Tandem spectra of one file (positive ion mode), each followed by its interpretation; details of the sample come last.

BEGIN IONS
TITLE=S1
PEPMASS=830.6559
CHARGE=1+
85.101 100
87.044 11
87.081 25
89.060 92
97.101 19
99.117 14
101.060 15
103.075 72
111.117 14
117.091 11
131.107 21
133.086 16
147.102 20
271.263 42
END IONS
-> C43H92NO13+; most likely C43H88O13 as [M+NH4]+. No structure assigned. Retention 6.0 min.
Fragment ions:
m/z 85.101 C6H13+
m/z 87.044 C4H7O2+
m/z 87.081 C5H11O+
m/z 89.060 C4H9O2+
m/z 97.101 C7H13+
m/z 99.117 C7H15+
m/z 101.060 C5H9O2+
m/z 103.075 C5H11O2+
m/z 111.117 C8H15+
m/z 117.091 C6H13O2+
m/z 131.107 C7H15O2+
m/z 133.086 C6H13O3+
m/z 147.102 C7H15O3+
m/z 271.263 C17H35O2+

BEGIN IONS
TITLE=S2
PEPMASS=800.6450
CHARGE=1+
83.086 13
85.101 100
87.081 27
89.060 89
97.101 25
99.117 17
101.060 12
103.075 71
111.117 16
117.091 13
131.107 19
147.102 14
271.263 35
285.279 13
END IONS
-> C42H90NO12+; most likely C42H86O12 as [M+NH4]+. No structure assigned. Class: Organooxygen compounds. Retention 6.2 min.
Fragment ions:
m/z 83.086 C6H11+
m/z 85.101 C6H13+
m/z 87.081 C5H11O+
m/z 97.101 C7H13+
m/z 99.117 C7H15+
m/z 101.060 C5H9O2+
m/z 103.075 C5H11O2+
m/z 111.117 C8H15+
m/z 117.091 C6H13O2+
m/z 131.107 C7H15O2+
m/z 147.102 C7H15O3+
m/z 271.263 C17H35O2+
m/z 285.279 C18H37O2+

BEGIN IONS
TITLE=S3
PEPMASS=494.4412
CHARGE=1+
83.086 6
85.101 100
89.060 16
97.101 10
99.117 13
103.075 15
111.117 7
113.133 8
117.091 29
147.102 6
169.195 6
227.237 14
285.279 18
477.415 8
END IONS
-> C27H60NO6+; most likely C27H56O6 as [M+NH4]+. No structure assigned. Class: Organooxygen compounds. Retention 6.0 min.
Fragment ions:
m/z 83.086 C6H11+
m/z 85.101 C6H13+
m/z 97.101 C7H13+
m/z 99.117 C7H15+
m/z 103.075 C5H11O2+
m/z 111.117 C8H15+
m/z 113.133 C8H17+
m/z 117.091 C6H13O2+
m/z 147.102 C7H15O3+
m/z 169.195 C12H25+
m/z 227.237 C15H31O+
m/z 477.415 C27H57O6+ (NH3 lost)
Possible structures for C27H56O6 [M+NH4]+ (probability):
CCCCCCCCCCCCOCC(C)OCC(C)OCC(C)OCC(C)OCC(C)O (in silico) 20%
CCCCCCCCCCCCOC(C)COC(C)COC(C)COC(C)COC(C)CO 7%
none of these 73%

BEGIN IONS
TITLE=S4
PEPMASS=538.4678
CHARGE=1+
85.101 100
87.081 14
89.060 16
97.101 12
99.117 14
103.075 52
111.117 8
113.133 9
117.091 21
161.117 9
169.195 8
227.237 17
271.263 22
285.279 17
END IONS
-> C29H64NO7+; most likely C29H60O7 as [M+NH4]+. No structure assigned. Retention 6.0 min.
Fragment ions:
m/z 85.101 C6H13+
m/z 87.081 C5H11O+
m/z 97.101 C7H13+
m/z 99.117 C7H15+
m/z 103.075 C5H11O2+
m/z 111.117 C8H15+
m/z 113.133 C8H17+
m/z 117.091 C6H13O2+
m/z 161.117 C8H17O3+
m/z 169.195 C12H25+
m/z 227.237 C15H31O+
m/z 271.263 C17H35O2+
m/z 285.279 C18H37O2+

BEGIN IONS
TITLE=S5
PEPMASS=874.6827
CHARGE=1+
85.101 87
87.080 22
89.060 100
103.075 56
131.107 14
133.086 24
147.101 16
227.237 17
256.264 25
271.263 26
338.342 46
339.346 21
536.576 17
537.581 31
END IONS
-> The ion is C45H96NO14+. Class: Organooxygen compounds. Retention 6.0 min.
Fragment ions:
m/z 85.101 C6H13+
m/z 87.080 C5H11O+
m/z 89.060 C4H9O2+
m/z 103.075 C5H11O2+
m/z 131.107 C7H15O2+
m/z 133.086 C6H13O3+
m/z 147.101 C7H15O3+
m/z 227.237 C15H31O+
m/z 256.264 C16H34NO+
m/z 271.263 C17H35O2+
m/z 338.342 C22H44NO+

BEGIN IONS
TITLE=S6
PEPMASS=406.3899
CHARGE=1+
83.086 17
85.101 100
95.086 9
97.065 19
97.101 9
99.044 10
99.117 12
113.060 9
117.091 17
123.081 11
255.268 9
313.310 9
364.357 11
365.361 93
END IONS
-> The ion is C23H52NO4+. This ion alone may not settle the call. Retention 6.1 min.
Fragment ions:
m/z 83.086 C6H11+
m/z 85.101 C6H13+
m/z 95.086 C7H11+
m/z 97.065 C6H9O+
m/z 97.101 C7H13+
m/z 99.044 C5H7O2+
m/z 99.117 C7H15+
m/z 113.060 C6H9O2+
m/z 117.091 C6H13O2+
m/z 313.310 C20H41O2+ (C3H11NO2 lost)

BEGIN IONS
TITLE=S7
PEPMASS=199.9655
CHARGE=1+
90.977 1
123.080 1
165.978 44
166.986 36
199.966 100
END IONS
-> C7H6NS3+; most likely C7H5NS3 as [M+H]+. No structure assigned. Retention 6.2 min.
Fragment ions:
m/z 165.978 C7H4NS2+ (H2S lost)
m/z 166.986 C7H5NS2+•
m/z 199.966 C7H6NS3+ (precursor)
Possible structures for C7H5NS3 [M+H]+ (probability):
2-(disulfanyl)-1,3-benzothiazole, SSc1nc2ccccc2s1 31%
none of these 69%

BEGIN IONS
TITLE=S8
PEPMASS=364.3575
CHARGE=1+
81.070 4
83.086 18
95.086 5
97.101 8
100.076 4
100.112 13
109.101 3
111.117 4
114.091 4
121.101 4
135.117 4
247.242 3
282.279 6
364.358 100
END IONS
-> The ion is C24H46NO+. Retention 6.1 min.
Fragment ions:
m/z 81.070 C6H9+
m/z 83.086 C6H11+
m/z 95.086 C7H11+
m/z 97.101 C7H13+
m/z 100.076 C5H10NO+
m/z 100.112 C6H14N+
m/z 109.101 C8H13+
m/z 111.117 C8H15+
m/z 114.091 C6H12NO+
m/z 121.101 C9H13+
m/z 135.117 C10H15+
m/z 247.242 C18H31+
m/z 282.279 C18H36NO+ (C6H10 lost)
m/z 364.358 C24H46NO+ (precursor)

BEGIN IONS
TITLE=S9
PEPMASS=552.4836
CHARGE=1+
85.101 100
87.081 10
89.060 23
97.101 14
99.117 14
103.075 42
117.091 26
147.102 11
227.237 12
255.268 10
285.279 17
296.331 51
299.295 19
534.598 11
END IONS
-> The ion is C30H66NO7+. Retention 6.1 min.
Fragment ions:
m/z 85.101 C6H13+
m/z 87.081 C5H11O+
m/z 97.101 C7H13+
m/z 99.117 C7H15+
m/z 103.075 C5H11O2+
m/z 117.091 C6H13O2+
m/z 147.102 C7H15O3+
m/z 227.237 C15H31O+
m/z 255.268 C17H35O+
m/z 285.279 C18H37O2+
m/z 296.331 C20H42N+
m/z 299.295 C19H39O2+

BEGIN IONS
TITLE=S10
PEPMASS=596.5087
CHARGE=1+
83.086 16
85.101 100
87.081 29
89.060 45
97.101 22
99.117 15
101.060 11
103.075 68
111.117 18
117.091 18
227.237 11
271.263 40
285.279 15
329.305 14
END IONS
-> C32H70NO8+; most likely C32H66O8 as [M+NH4]+. No structure assigned. Class: Organooxygen compounds. Retention 6.1 min.
Fragment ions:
m/z 83.086 C6H11+
m/z 85.101 C6H13+
m/z 87.081 C5H11O+
m/z 97.101 C7H13+
m/z 99.117 C7H15+
m/z 101.060 C5H9O2+
m/z 103.075 C5H11O2+
m/z 111.117 C8H15+
m/z 117.091 C6H13O2+
m/z 227.237 C15H31O+
m/z 271.263 C17H35O2+
m/z 285.279 C18H37O2+

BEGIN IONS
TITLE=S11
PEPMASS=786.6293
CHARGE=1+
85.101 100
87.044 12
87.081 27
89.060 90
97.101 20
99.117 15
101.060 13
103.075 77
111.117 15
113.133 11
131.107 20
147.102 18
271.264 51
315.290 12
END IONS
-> C41H88NO12+; most likely C41H84O12 as [M+NH4]+. No structure assigned. Class: Organooxygen compounds. Retention 6.0 min.
Fragment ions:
m/z 85.101 C6H13+
m/z 87.044 C4H7O2+
m/z 87.081 C5H11O+
m/z 97.101 C7H13+
m/z 99.117 C7H15+
m/z 101.060 C5H9O2+
m/z 103.075 C5H11O2+
m/z 111.117 C8H15+
m/z 113.133 C8H17+
m/z 131.107 C7H15O2+
m/z 147.102 C7H15O3+
m/z 271.264 C17H35O2+
m/z 315.290 C19H39O3+

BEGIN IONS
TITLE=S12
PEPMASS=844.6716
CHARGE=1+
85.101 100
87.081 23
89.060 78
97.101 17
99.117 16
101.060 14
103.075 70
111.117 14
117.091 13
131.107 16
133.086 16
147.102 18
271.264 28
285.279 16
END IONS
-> C44H94NO13+; most likely C44H90O13 as [M+NH4]+. No structure assigned. Retention 6.2 min.
Fragment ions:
m/z 85.101 C6H13+
m/z 87.081 C5H11O+
m/z 97.101 C7H13+
m/z 99.117 C7H15+
m/z 101.060 C5H9O2+
m/z 103.075 C5H11O2+
m/z 111.117 C8H15+
m/z 117.091 C6H13O2+
m/z 131.107 C7H15O2+
m/z 147.102 C7H15O3+
m/z 271.264 C17H35O2+
m/z 285.279 C18H37O2+

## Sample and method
Organism or sample type: Marinobacter
Instrument: Q Exactive
Preparation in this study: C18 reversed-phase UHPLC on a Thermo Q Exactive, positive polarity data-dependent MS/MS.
Treatment: iron 3 mM
Title: Bacterial inhibitory zone exp 20190118
Keywords: bacteria
MassIVE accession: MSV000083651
